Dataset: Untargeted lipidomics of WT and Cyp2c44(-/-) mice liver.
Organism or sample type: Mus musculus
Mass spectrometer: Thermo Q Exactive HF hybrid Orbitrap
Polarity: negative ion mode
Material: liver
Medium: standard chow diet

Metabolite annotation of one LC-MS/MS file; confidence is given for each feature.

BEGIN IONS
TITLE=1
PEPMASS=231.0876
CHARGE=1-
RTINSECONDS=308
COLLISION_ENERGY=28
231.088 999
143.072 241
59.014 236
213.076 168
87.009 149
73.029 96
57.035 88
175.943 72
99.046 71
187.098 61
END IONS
The ion is C10H15O6-. Estimated probability 1.00.
Peak assignments: 57.035 C3H5O-; 59.014 C2H3O2-; 73.029 C3H5O2-; 87.009 C3H3O3-; 99.046 C5H7O2-; 143.072 C7H11O3- (loss of C3H4O3); 187.098 C9H15O4- (loss of CO2); 213.076 C10H13O5- (loss of H2O); 231.088 C10H15O6- precursor

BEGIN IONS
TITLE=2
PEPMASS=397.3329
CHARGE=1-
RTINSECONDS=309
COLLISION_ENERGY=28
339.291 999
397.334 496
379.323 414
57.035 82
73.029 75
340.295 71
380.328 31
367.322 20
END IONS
The ion is C24H45O4-. Estimated probability 1.00.
Peak assignments: 57.035 C3H5O-; 73.029 C3H5O2-; 339.291 C21H39O3- (loss of C3H6O); 379.323 C24H43O3- (loss of H2O); 397.334 C24H45O4- precursor

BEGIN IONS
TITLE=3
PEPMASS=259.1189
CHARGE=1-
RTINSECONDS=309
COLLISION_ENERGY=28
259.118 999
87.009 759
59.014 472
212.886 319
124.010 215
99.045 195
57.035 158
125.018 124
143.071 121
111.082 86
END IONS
The ion is C12H19O6-. Estimated probability 0.99.
Peak assignments: 57.035 C3H5O-; 59.014 C2H3O2-; 87.009 C3H3O3-; 99.045 C5H7O2-; 111.082 C7H11O-; 143.071 C7H11O3-; 259.118 C12H19O6- precursor

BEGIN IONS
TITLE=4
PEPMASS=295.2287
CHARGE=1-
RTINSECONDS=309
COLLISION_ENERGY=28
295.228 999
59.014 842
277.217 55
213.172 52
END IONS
The ion is C18H31O3-. Estimated probability 0.99.
Peak assignments: 59.014 C2H3O2-; 277.217 C18H29O2- (loss of H2O); 295.228 C18H31O3- precursor

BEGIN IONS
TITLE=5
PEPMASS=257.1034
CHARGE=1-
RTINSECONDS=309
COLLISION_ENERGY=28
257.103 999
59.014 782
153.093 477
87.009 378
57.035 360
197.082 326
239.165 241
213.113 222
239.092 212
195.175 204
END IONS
The ion is C12H17O6-. Estimated probability 0.99.
Peak assignments: 57.035 C3H5O-; 59.014 C2H3O2-; 87.009 C3H3O3-; 153.093 C9H13O2-; 197.082 C10H13O4- (loss of C2H4O2); 213.113 C11H17O4- (loss of CO2); 239.092 C12H15O5- (loss of H2O); 257.103 C12H17O6- precursor

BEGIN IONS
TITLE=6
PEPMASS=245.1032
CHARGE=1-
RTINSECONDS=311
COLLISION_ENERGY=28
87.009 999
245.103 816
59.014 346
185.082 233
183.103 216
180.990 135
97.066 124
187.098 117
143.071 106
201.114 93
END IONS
The ion is C11H17O6-. Estimated probability 1.00.
Peak assignments: 59.014 C2H3O2-; 87.009 C3H3O3-; 97.066 C6H9O-; 143.071 C7H11O3-; 183.103 C10H15O3- (loss of CH2O3); 185.082 C9H13O4- (loss of C2H4O2); 187.098 C9H15O4- (loss of C2H2O2); 201.114 C10H17O4- (loss of CO2); 245.103 C11H17O6- precursor

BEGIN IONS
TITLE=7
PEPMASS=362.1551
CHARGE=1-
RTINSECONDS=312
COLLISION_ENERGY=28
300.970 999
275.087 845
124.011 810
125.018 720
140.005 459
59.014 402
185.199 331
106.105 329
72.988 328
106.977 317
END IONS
Not annotated.

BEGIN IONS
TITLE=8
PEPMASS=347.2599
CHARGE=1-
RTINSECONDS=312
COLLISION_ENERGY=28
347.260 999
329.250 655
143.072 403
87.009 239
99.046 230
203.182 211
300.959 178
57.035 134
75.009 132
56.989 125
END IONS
The ion is C22H35O3-. Likely class: Fatty Acyls. Estimated probability 1.00.
Peak assignments: 57.035 C3H5O-; 75.009 C2H3O3-; 87.009 C3H3O3-; 99.046 C5H7O2-; 143.072 C7H11O3-; 203.182 C15H23-; 329.250 C22H33O2- (loss of H2O); 347.260 C22H35O3- precursor

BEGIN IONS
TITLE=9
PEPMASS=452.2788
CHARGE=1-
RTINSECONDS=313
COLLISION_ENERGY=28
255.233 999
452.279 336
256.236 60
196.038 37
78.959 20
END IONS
Lipid: LPE 16:0 (C21H44NO7P, [M-H]-).
Peak assignments: 255.233 C16H31O2-; 452.279 C21H43NO7P- precursor

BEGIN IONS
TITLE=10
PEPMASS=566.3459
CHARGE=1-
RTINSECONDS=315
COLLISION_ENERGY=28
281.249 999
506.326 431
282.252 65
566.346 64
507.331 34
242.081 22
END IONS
Lipid: LPC 18:1 (C26H52NO7P, [M+HCOO]-).
Peak assignments: 281.249 C18H33O2-; 506.326 C25H49NO7P- (loss of C2H4O2); 566.346 C27H53NO9P- precursor

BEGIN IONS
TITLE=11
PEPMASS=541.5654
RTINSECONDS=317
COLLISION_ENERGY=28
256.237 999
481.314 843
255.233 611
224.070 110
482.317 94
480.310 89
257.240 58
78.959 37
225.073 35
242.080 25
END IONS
No confident match or formula.

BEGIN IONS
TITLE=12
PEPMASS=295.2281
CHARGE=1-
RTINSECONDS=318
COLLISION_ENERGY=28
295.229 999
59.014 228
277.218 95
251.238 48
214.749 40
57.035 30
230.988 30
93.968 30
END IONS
The ion is C18H31O3-. Estimated probability 0.99.
Peak assignments: 57.035 C3H5O-; 59.014 C2H3O2-; 251.238 C17H31O- (loss of CO2); 277.218 C18H29O2- (loss of H2O); 295.229 C18H31O3- precursor

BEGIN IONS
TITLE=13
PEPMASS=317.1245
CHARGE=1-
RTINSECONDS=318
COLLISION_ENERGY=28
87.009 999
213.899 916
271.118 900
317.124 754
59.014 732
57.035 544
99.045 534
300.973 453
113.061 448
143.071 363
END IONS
The ion is C14H21O8-. Estimated probability 0.94.
Peak assignments: 57.035 C3H5O-; 59.014 C2H3O2-; 87.009 C3H3O3-; 99.045 C5H7O2-; 113.061 C6H9O2-; 143.071 C7H11O3-; 271.118 C13H19O6- (loss of CH2O2); 317.124 C14H21O8- precursor

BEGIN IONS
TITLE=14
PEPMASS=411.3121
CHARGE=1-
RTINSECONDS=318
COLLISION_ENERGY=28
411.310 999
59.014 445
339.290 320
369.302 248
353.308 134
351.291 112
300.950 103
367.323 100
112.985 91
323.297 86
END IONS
The ion is C24H43O5-. Estimated probability 0.96.
Peak assignments: 59.014 C2H3O2-; 323.297 C21H39O2- (loss of C3H4O3); 339.290 C21H39O3- (loss of C3H4O2); 351.291 C22H39O3- (loss of C2H4O2); 367.323 C23H43O3- (loss of CO2); 369.302 C22H41O4- (loss of C2H2O); 411.310 C24H43O5- precursor

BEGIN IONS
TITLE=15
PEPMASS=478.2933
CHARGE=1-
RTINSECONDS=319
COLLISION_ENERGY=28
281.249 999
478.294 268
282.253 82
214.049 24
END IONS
Level 3: LPE 18:1 | C23H46NO7P | [M-H]-.
Peak assignments: 281.249 C18H33O2-; 478.294 C23H45NO7P- precursor

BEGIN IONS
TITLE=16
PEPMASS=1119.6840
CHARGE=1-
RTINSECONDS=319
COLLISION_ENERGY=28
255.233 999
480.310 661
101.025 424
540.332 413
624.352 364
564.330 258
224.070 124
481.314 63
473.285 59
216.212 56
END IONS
No confident match or formula.

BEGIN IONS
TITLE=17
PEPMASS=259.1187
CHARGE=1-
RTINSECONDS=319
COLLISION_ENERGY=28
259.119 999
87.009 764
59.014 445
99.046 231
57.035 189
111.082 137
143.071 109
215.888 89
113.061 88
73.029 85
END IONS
The ion is C12H19O6-. Estimated probability 1.00.
Peak assignments: 57.035 C3H5O-; 59.014 C2H3O2-; 73.029 C3H5O2-; 87.009 C3H3O3-; 99.046 C5H7O2-; 111.082 C7H11O-; 113.061 C6H9O2-; 143.071 C7H11O3-; 259.119 C12H19O6- precursor

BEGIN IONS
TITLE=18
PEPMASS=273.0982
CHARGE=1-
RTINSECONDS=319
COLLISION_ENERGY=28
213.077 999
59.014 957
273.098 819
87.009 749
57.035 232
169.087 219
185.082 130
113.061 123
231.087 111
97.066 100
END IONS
The ion is C12H17O7-. Estimated probability 0.99.
Peak assignments: 57.035 C3H5O-; 59.014 C2H3O2-; 87.009 C3H3O3-; 97.066 C6H9O-; 113.061 C6H9O2-; 169.087 C9H13O3-; 185.082 C9H13O4- (loss of C3H4O3); 213.077 C10H13O5- (loss of C2H4O2); 231.087 C10H15O6- (loss of C2H2O); 273.098 C12H17O7- precursor

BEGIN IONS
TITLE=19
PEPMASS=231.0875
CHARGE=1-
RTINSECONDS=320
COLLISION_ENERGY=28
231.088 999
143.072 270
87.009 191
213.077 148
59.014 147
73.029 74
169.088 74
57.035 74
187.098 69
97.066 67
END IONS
The ion is C10H15O6-. Estimated probability 1.00.
Peak assignments: 57.035 C3H5O-; 59.014 C2H3O2-; 73.029 C3H5O2-; 87.009 C3H3O3-; 97.066 C6H9O-; 143.072 C7H11O3- (loss of C3H4O3); 169.088 C9H13O3- (loss of CH2O3); 187.098 C9H15O4- (loss of CO2); 213.077 C10H13O5- (loss of H2O); 231.088 C10H15O6- precursor

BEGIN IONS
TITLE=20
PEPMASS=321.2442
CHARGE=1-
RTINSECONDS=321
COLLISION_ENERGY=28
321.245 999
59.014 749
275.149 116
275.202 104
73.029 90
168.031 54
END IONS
Likely formula C20H34O3 ([M-H]-, ion C20H33O3-). Estimated probability 0.93.
Peak assignments: 59.014 C2H3O2-; 73.029 C3H5O2-; 275.202 C18H27O2- (loss of C2H6O); 321.245 C20H33O3- precursor
Ranked candidates for C20H34O3 [M-H]-: Darutigenol, CC1(C(O)CO)C=C2CCC3C(C)(C)C(O)CCC3(C)C2CC1 (0.13); CC1(C)C(O)CCC2(C)C3CCC4CC3(CCC12)CC4(O)CO (0.05); something else (0.82)

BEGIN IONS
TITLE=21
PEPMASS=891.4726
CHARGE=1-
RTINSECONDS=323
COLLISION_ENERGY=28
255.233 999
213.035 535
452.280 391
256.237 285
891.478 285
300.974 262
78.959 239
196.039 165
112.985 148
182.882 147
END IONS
Not annotated.

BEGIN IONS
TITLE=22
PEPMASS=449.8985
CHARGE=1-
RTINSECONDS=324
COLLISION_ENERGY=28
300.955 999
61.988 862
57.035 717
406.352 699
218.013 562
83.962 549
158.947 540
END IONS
No annotation.

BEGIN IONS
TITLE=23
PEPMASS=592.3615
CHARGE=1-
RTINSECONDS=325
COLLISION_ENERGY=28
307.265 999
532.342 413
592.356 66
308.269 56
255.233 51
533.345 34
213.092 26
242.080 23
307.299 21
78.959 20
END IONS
LPC 20:2, C28H54NO7P, [M+HCOO]-; lysophosphatidylcholine by its class-specific fragments. The chain is known only by its carbons and double bonds.
Peak assignments: 255.233 C16H31O2-; 307.265 C20H35O2-; 532.342 C27H51NO7P- (loss of C2H4O2)

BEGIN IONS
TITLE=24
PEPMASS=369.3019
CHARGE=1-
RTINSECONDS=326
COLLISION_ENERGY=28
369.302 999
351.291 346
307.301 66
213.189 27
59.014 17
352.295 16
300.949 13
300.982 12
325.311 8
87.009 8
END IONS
The ion is C22H41O4-. Likely class: Fatty Acyls. Estimated probability 1.00.
Peak assignments: 59.014 C2H3O2-; 307.301 C21H39O- (loss of CH2O3); 351.291 C22H39O3- (loss of H2O); 369.302 C22H41O4- precursor

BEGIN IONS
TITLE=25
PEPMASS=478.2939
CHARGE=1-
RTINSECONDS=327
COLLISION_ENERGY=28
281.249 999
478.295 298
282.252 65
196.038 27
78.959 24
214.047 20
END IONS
LPE 18:1, C23H46NO7P, [M-H]-; lysophosphatidylethanolamine by its class-specific fragments.
Peak assignments: 281.249 C18H33O2-; 478.295 C23H45NO7P- precursor

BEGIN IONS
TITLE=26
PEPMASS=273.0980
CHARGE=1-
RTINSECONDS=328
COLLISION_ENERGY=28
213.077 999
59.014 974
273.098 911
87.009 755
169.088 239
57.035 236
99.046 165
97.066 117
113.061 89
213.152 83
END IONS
The ion is C12H17O7-. Estimated probability 0.99.
Peak assignments: 57.035 C3H5O-; 59.014 C2H3O2-; 87.009 C3H3O3-; 97.066 C6H9O-; 99.046 C5H7O2-; 113.061 C6H9O2-; 169.088 C9H13O3-; 213.077 C10H13O5- (loss of C2H4O2); 273.098 C12H17O7- precursor

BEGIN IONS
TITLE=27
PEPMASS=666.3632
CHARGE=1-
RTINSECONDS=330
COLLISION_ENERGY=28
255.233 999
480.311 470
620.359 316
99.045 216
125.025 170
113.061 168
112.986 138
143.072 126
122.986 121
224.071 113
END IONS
The ion is C31H57NO12P-. Likely class: Glycerophospholipids. Estimated probability 1.00.
Peak assignments: 99.045 C5H7O2-; 113.061 C6H9O2-; 122.986 C2H4O4P-; 125.025 C6H5O3-; 143.072 C7H11O3-; 255.233 C16H31O2-; 480.311 C23H47NO7P-; 620.359 C30H55NO10P- (loss of CH2O2)

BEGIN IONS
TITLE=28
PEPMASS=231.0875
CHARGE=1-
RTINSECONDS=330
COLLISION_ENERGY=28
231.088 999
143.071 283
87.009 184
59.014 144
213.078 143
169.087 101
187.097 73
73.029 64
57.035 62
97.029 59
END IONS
The ion is C10H15O6-. Estimated probability 1.00.
Peak assignments: 57.035 C3H5O-; 59.014 C2H3O2-; 73.029 C3H5O2-; 87.009 C3H3O3-; 97.029 C5H5O2-; 143.071 C7H11O3- (loss of C3H4O3); 169.087 C9H13O3- (loss of CH2O3); 213.078 C10H13O5- (loss of H2O); 231.088 C10H15O6- precursor

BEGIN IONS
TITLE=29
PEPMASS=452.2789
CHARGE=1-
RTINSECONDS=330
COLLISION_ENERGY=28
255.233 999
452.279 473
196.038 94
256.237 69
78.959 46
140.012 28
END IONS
Lipid: LPE 16:0 (C21H44NO7P, [M-H]-). The spectrum gives chain length, not branching or attachment site.
Peak assignments: 78.959 O3P-; 196.038 C5H11NO5P-; 255.233 C16H31O2-; 452.279 C21H43NO7P- precursor

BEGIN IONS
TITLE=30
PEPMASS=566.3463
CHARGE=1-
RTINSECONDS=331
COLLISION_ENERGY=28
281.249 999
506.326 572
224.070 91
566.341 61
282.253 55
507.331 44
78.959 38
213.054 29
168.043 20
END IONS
Fragments are those of a lysophosphatidylcholine. Mass fits LPC 18:1, C26H52NO7P, as [M+HCOO]-. Double-bond position and branching are not determined.
Peak assignments: 224.070 C7H15NO5P-; 281.249 C18H33O2-; 506.326 C25H49NO7P- (loss of C2H4O2); 566.341 C27H53NO9P- precursor

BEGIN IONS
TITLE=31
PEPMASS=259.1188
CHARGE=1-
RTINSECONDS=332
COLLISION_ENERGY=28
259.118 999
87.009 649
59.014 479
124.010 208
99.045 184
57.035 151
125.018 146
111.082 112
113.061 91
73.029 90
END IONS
The ion is C12H19O6-. Estimated probability 0.99.
Peak assignments: 57.035 C3H5O-; 59.014 C2H3O2-; 73.029 C3H5O2-; 87.009 C3H3O3-; 99.045 C5H7O2-; 111.082 C7H11O-; 113.061 C6H9O2-; 259.118 C12H19O6- precursor

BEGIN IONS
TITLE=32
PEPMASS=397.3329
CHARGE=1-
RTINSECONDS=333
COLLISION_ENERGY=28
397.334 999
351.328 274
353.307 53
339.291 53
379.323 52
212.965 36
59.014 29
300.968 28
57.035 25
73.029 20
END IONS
The ion is C24H45O4-. Estimated probability 1.00.
Peak assignments: 57.035 C3H5O-; 59.014 C2H3O2-; 73.029 C3H5O2-; 339.291 C21H39O3- (loss of C3H6O); 351.328 C23H43O2- (loss of CH2O2); 353.307 C22H41O3- (loss of C2H4O); 379.323 C24H43O3- (loss of H2O); 397.334 C24H45O4- precursor

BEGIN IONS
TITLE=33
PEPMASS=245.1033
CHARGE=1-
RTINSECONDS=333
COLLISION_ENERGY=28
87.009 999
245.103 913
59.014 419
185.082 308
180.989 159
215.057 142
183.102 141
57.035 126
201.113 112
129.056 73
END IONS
The ion is C11H17O6-. Estimated probability 1.00.
Peak assignments: 57.035 C3H5O-; 59.014 C2H3O2-; 87.009 C3H3O3-; 129.056 C6H9O3-; 183.102 C10H15O3- (loss of CH2O3); 185.082 C9H13O4- (loss of C2H4O2); 201.113 C10H17O4- (loss of CO2); 215.057 C9H11O6- (loss of C2H6); 245.103 C11H17O6- precursor

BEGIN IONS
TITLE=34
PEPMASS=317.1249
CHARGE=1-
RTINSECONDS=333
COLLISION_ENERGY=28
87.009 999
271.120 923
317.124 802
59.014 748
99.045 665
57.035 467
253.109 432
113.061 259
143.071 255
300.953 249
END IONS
The ion is C14H21O8-. Estimated probability 1.00.
Peak assignments: 57.035 C3H5O-; 59.014 C2H3O2-; 87.009 C3H3O3-; 99.045 C5H7O2-; 113.061 C6H9O2-; 143.071 C7H11O3-; 253.109 C13H17O5- (loss of CH2O2 + H2O); 317.124 C14H21O8- precursor

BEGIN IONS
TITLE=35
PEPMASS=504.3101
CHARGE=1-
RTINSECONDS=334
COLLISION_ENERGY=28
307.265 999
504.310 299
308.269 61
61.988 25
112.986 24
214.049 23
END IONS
LPE 20:2, C25H48NO7P, [M-H]-; lysophosphatidylethanolamine by its class-specific fragments.
Peak assignments: 307.265 C20H35O2-; 504.310 C25H47NO7P- precursor

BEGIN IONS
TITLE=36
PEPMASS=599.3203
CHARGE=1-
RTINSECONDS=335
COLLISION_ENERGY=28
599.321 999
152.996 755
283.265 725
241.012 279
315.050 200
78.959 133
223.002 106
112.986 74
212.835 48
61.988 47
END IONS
lysophosphatidylinositol; LPI 18:0; C27H53O12P; [M-H]-.
Peak assignments: 78.959 O3P-; 152.996 C3H6O5P-; 223.002 C6H8O7P-; 241.012 C6H10O8P-; 283.265 C18H35O2-; 315.050 C9H16O10P-; 599.321 C27H52O12P- precursor

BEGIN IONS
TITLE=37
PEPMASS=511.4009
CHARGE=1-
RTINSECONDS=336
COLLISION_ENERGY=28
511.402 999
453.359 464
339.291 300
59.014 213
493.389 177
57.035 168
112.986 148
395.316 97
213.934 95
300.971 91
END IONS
The ion is C30H55O6-. Estimated probability 0.95.
Peak assignments: 57.035 C3H5O-; 59.014 C2H3O2-; 339.291 C21H39O3-; 395.316 C24H43O4-; 453.359 C27H49O5- (loss of C3H6O); 493.389 C30H53O5- (loss of H2O); 511.402 C30H55O6- precursor

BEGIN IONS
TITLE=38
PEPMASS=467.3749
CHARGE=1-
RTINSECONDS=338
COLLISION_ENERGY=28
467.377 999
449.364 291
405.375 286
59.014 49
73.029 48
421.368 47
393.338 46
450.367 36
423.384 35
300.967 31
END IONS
The ion is C28H51O5-. Estimated probability 1.00.
Peak assignments: 59.014 C2H3O2-; 73.029 C3H5O2-; 393.338 C25H45O3- (loss of C3H6O2); 405.375 C27H49O2- (loss of CH2O3); 421.368 C27H49O3- (loss of CH2O2); 423.384 C27H51O3- (loss of CO2); 449.364 C28H49O4- (loss of H2O); 467.377 C28H51O5- precursor
